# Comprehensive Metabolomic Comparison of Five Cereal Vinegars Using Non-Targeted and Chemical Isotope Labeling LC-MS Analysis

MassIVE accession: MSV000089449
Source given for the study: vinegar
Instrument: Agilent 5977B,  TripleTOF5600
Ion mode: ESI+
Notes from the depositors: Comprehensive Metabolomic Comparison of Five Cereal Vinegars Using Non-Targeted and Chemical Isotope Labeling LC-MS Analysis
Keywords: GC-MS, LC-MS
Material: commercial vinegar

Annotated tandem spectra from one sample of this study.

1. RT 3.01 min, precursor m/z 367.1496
{"mzs": [144.0785, 156.0813, 168.0816, 170.0609, 182.0596, 184.0760, 202.0868, 230.0786, 332.1124, 367.1455], "intensities": [58, 83, 60, 77, 58, 81, 50, 100, 74, 67], "ion": ["", "C11H10N+", "C12H10N+ (C5H13NO7 lost)", "C11H8NO+ (C6H15NO6 lost)", "C12H8NO+ (C5H15NO6 lost)", "C12H10NO+ (C5H13NO6 lost)", "C12H12NO2+ (C5H11NO5 lost)", "C10H14O6+•", "C17H18NO6+ (H2O + NH3 lost)", ""]}
Result: Formula C17H22N2O7, ion [M+H]+. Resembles 1-beta-D-Glucopyranosyl-L-tryptophan (NC(Cc1cn(C2OC(CO)C(O)C(O)C2O)c2ccccc12)C(=O)O) but not peak for peak; possibly an isomer.

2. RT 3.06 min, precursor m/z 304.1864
{"mzs": [55.0561, 60.0492, 72.0819, 118.0858, 124.0756, 141.0668, 159.1050, 159.1136, 187.1044, 205.1178], "intensities": [21, 22, 100, 16, 18, 11, 22, 68, 28, 90], "ion": ["", "", "C4H10N+", "C5H12NO2+ (C8H14N2O3 lost)", "C7H10NO+ (C6H16N2O4 lost)", "C6H9N2O2+ (C7H17NO3 lost)", "C11H13N+•", "C7H15N2O2+ (C6H11NO3 lost)", "", "C8H17N2O4+ (C5H9NO lost)"]}
Result: C13H26N3O5+; most likely C13H25N3O5 as [M+H]+. No structure assigned. Confidence 0.95.
Possible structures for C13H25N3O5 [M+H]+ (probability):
- Val-Ser-Val, CC(C)C(N)C(=O)NC(CO)C(=O)NC(C(=O)O)C(C)C: 49%
- other: 51%

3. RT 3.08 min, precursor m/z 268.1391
{"mzs": [69.0354, 81.0354, 85.0297, 97.0283, 109.0289, 121.0868, 127.0392, 145.0504, 187.0597, 205.0710], "intensities": [46, 51, 71, 18, 50, 18, 89, 27, 100, 60], "ion": ["", "", "C4H5O2+ (C6H17NO5 lost)", "C5H5O2+ (C5H17NO5 lost)", "C6H5O2+ (C4H17NO5 lost)", "C5H13O3+ (C5H9NO4 lost)", "C6H7O3+ (C4H15NO4 lost)", "C6H9O4+ (C4H13NO3 lost)", "C8H11O5+ (C2H11NO2 lost)", "C8H13O6+ (C2H9NO lost)"]}
Result: C10H22NO7+; most likely C10H18O7 as [M+NH4]+. No structure assigned. Confidence 0.99.
Possible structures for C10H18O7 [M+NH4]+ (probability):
- CCOC1OC(COC(C)=O)C(O)C(O)C1O (in silico): 12%
- other: 88%

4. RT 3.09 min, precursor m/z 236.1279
{"mzs": [77.0407, 91.0553, 103.0555, 104.0488, 118.0653, 119.0734, 120.0800, 156.0799, 172.1127, 190.1225], "intensities": [11, 26, 13, 10, 55, 76, 12, 10, 30, 100], "ion": ["", "C7H7+ (C6H11NO3 lost)", "C8H7+ (C5H11NO3 lost)", "C7H6N+ (C6H12O3 lost)", "C8H8N+ (C5H10O3 lost)", "C8H9N+•", "C8H10N+ (C5H8O3 lost)", "C11H10N+ (C2H8O3 lost)", "C12H14N+ (CH2O2 + H2O lost)", "C12H16NO+ (CH2O2 lost)"]}
Result: C13H18NO3+; most likely C13H17NO3 as [M+H]+. No structure assigned. Confidence 0.93.
Possible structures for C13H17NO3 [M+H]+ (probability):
- CC(=O)C(C)NC(Cc1ccccc1)C(=O)O (in silico): 19%
- other: 81%

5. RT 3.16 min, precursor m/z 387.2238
{"mzs": [70.0675, 86.0986, 173.1294, 187.1073, 192.0663, 197.1319, 243.1359, 321.1447, 333.1532, 369.1671], "intensities": [35, 9, 27, 100, 19, 14, 25, 10, 5, 6], "ion": ["", "", "C8H17N2O2+", "C8H15N2O3+", "C10H10NO3+ (C7H21N3O3 lost)", "C15H17+ (C2H14N4O6 lost)", "C11H19N2O4+ (C6H12N2O2 lost)", "", "", ""]}
Result: C17H31N4O6+; most likely C17H30N4O6 as [M+H]+. No structure assigned. Confidence 0.93.

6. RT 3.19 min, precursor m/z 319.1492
{"mzs": [55.0572, 72.0816, 84.0451, 102.0563, 130.0514, 144.1013, 148.0586, 150.9813, 160.1007, 172.0948], "intensities": [7, 66, 24, 11, 20, 100, 36, 12, 11, 10], "ion": ["", "C4H10N+", "C4H6NO+", "C4H8NO2+", "", "C7H14NO2+ (C6H9NO5 lost)", "", "", "C10H12N2+•", ""]}
Result: C13H23N2O7+; most likely C13H22N2O7 as [M+H]+. No structure assigned. Likely class: Carboxylic acids and derivatives. Confidence 0.96.
Possible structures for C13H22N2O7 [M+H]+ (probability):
- CC(O)C(=O)NC(C(=O)NC(CCC(=O)O)C(=O)O)C(C)C (in silico): 15%
- other: 85%

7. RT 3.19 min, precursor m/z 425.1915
{"mzs": [124.0803, 196.0972, 214.1058, 232.1181, 263.1442, 341.1529, 371.1725, 389.1698, 407.1788, 425.1961], "intensities": [6, 14, 14, 6, 11, 14, 8, 100, 25, 10], "ion": ["", "C10H14NO3+", "", "C10H18NO5+ (C10H11NO3 lost)", "C19H19O+ (CH10N2O7 lost)", "", "C18H27O8+ (C2H2N2 lost)", "C20H25N2O6+ (2 H2O lost)", "", "C20H29N2O8+ precursor"]}
Result: C20H29N2O8+; most likely C20H28N2O8 as [M+H]+. No structure assigned. Likely class: Carboxylic acids and derivatives. Confidence 0.95.
Possible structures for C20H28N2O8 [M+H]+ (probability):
- O=C(O)C(Cc1ccccc1)NC(=O)C1CCCN1CC(=O)C(O)C(O)C(O)CO (in silico): 10%
- O=C(O)C(Cc1ccccc1)NC(=O)C1CCCN1CC1(O)OC(CO)C(O)C1O (in silico): 9%
- other: 81%

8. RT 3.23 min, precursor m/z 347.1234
{"mzs": [131.0005, 182.0841, 195.0853, 197.0727, 209.0674, 211.0871, 223.0798, 227.0807, 329.1121, 347.1225], "intensities": [24, 43, 17, 29, 30, 52, 24, 19, 32, 100], "ion": ["", "C12H10N2+•", "", "C12H9N2O+ (C5H10O5 lost)", "C10H11NO4+•", "C13H11N2O+ (C4H8O5 lost)", "", "C13H11N2O2+ (C4H8O4 lost)", "C17H17N2O5+ (H2O lost)", "C17H19N2O6+ precursor"]}
Result: C17H19N2O6+; most likely C17H18N2O6 as [M+H]+. No structure assigned. Confidence 0.96.
Possible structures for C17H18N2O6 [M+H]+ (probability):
- O=CC(O)C(O)C(O)C(O)C(O)c1nccc2c1[nH]c1ccccc12 (in silico): 8%
- C#Cc1cc(=O)[nH]c2cc(NC3C(O)OC(CO)C(O)C3O)ccc12: 7%
- C#Cc1cc(=O)[nH]c2cc(NC(C=O)C(O)C(O)C(O)CO)ccc12: 4%
- OC1OC(C(O)c2nccc3c2[nH]c2ccccc23)C(O)C(O)C1O (in silico): 3%
- other: 78%

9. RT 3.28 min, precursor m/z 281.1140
{"mzs": [70.0301, 74.0260, 77.0404, 103.0551, 120.0811, 121.0854, 147.0893, 166.0862, 189.0993, 235.1074], "intensities": [9, 9, 5, 19, 100, 5, 6, 17, 4, 18], "ion": ["", "", "", "C8H7+ (C5H10N2O5 lost)", "C8H10N+ (C5H7NO5 lost)", "", "", "C9H12NO2+ (C4H5NO3 lost)", "", "C12H15N2O3+ (CH2O2 lost)"]}
Result: Ion formula C13H17N2O5+; adduct and structure open. Confidence 1.00.

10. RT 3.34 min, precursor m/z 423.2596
{"mzs": [70.0673, 86.0972, 120.0853, 183.1528, 208.0638, 211.1432, 213.1249, 274.0963, 310.1750, 406.2131], "intensities": [35, 24, 7, 26, 7, 37, 79, 9, 100, 16], "ion": ["", "C5H12N+", "", "", "", "C11H19N2O2+", "C10H17N2O3+", "", "C15H24N3O4+ (C6H11NO lost)", ""]}
Result: C21H35N4O5+; most likely C21H34N4O5 as [M+H]+. No structure assigned. Likely class: Polypeptides. Confidence 0.96.
Possible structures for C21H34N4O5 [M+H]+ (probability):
- CC(C)CC(N)C(=O)N1CCCC1C(=O)N1CCCC1C(=O)N1CCCC1C(=O)O (in silico): 12%
- CCC(C)C(N)C(=O)N1CCCC1C(=O)N1CCCC1C(=O)N1CCCC1C(=O)O (in silico): 9%
- other: 79%

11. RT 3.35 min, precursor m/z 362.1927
{"mzs": [74.0638, 84.0446, 132.1026, 140.0713, 168.0652, 185.0913, 197.1251, 203.1033, 231.0947, 243.1360], "intensities": [18, 26, 14, 47, 33, 21, 24, 100, 45, 22], "ion": ["", "C4H6NO+", "C6H14NO2+", "C7H10NO2+", "C8H10NO3+ (C7H18N2O4 lost)", "C8H13N2O3+ (C7H15NO4 lost)", "", "C8H15N2O4+ (C7H13NO3 lost)", "", "C11H19N2O4+ (C4H9NO3 lost)"]}
Result: C15H28N3O7+; most likely C15H27N3O7 as [M+H]+. No structure assigned. Confidence 0.97.
Possible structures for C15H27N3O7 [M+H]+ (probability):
- Thr-Glu-Leu, CC(C)CC(NC(=O)C(CCC(=O)O)NC(=O)C(N)C(C)O)C(=O)O: 7%
- Thr-Glu-Ile, CCC(C)C(NC(=O)C(CCC(=O)O)NC(=O)C(N)C(C)O)C(=O)O: 4%
- other: 89%

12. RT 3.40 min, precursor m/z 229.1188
{"mzs": [69.0710, 70.0681, 85.0409, 86.0977, 96.0800, 113.0365, 113.1066, 141.1019, 169.0958, 211.1062], "intensities": [13, 6, 60, 25, 13, 16, 31, 100, 23, 49], "ion": ["C5H9+ (C5H8N2O4 lost)", "", "C3H5N2O+ (C7H12O3 lost)", "C5H12N+ (C5H5NO4 lost)", "C6H10N+ (C4H7NO4 lost)", "", "C6H13N2+ (C4H4O4 lost)", "C7H13N2O+ (C3H4O3 lost)", "", ""]}
Result: Ion formula C10H17N2O4+; adduct and structure open. May be an in-source fragment. Confidence 1.00.
